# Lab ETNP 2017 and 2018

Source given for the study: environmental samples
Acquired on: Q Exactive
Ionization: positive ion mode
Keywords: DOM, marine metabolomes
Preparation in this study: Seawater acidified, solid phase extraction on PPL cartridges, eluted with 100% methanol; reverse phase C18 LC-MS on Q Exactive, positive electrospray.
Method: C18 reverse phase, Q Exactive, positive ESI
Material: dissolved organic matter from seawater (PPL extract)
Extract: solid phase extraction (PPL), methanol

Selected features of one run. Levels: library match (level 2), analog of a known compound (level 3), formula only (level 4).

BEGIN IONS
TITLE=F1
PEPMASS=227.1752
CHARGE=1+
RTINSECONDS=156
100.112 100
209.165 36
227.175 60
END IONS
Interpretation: The ion is C12H23N2O2+.
Fragment ions: 227.175: C12H23N2O2+ precursor; 209.165: C12H21N2O+; 100.112: C6H14N+

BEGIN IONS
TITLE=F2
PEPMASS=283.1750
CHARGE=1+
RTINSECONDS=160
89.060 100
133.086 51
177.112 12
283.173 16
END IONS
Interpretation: C12H26O7, seen as [M+H]+. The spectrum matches Hexaethylene glycol, OCCOCCOCCOCCOCCOCCO (MSI level 2). A positional isomer or stereoisomer could give the same spectrum.
Fragment ions: 283.173: C12H27O7+ precursor; 177.112: C8H17O4+; 133.086: C6H13O3+; 89.060: C4H9O2+

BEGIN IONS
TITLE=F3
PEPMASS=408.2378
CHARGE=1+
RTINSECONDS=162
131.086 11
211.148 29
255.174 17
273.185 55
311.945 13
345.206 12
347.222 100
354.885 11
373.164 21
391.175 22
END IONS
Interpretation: Likely formula C22H30O6 ([M+NH4]+, ion C22H34NO6+).
Fragment ions: 347.222: C21H31O4+; 345.206: C21H29O4+; 273.185: C18H25O2+; 255.174: C18H23O+; 211.148: C16H19+; 131.086: C10H11+

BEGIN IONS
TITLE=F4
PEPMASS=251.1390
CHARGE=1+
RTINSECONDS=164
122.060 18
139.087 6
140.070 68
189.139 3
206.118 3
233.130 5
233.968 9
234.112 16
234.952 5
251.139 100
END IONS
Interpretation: The ion is C13H19N2O3+.
Candidates for C13H18N2O3 [M+H]+, with the chance of each: Cladosin C (major tautomer), CC(C)=C1NC(=O)C(C(=N)C=CCC(C)O)=C1O: 0.43; CC(=CC(C)O)C(=O)NC1=CC(=O)C2CCCN12: 0.04; Jenamidine A, CC(=CC(C)O)C1=CC(=O)N2CCC(=O)CC2N1: 0.03; something else: 0.50
Fragment ions: 251.139: C13H19N2O3+ precursor; 234.112: C13H16NO3+; 206.118: C12H16NO2+; 189.139: C12H17N2+; 140.070: C7H10NO2+; 139.087: C7H11N2O+; 122.060: C7H8NO+

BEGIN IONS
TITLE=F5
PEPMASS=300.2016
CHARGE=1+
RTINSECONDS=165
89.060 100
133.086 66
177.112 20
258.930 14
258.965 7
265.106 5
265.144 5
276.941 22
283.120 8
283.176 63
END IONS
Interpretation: Best structure, with high confidence: Hexaethylene glycol, OCCOCCOCCOCCOCCOCCO (C12H26O7, [M+NH4]+). Class: Organooxygen compounds.
Candidates for C12H26O7 [M+NH4]+, with the chance of each: Hexaethylene glycol, OCCOCCOCCOCCOCCOCCO: 0.91; something else: 0.09
Fragment ions: 283.176: C12H27O7+; 133.086: C6H13O3+; 89.060: C4H9O2+
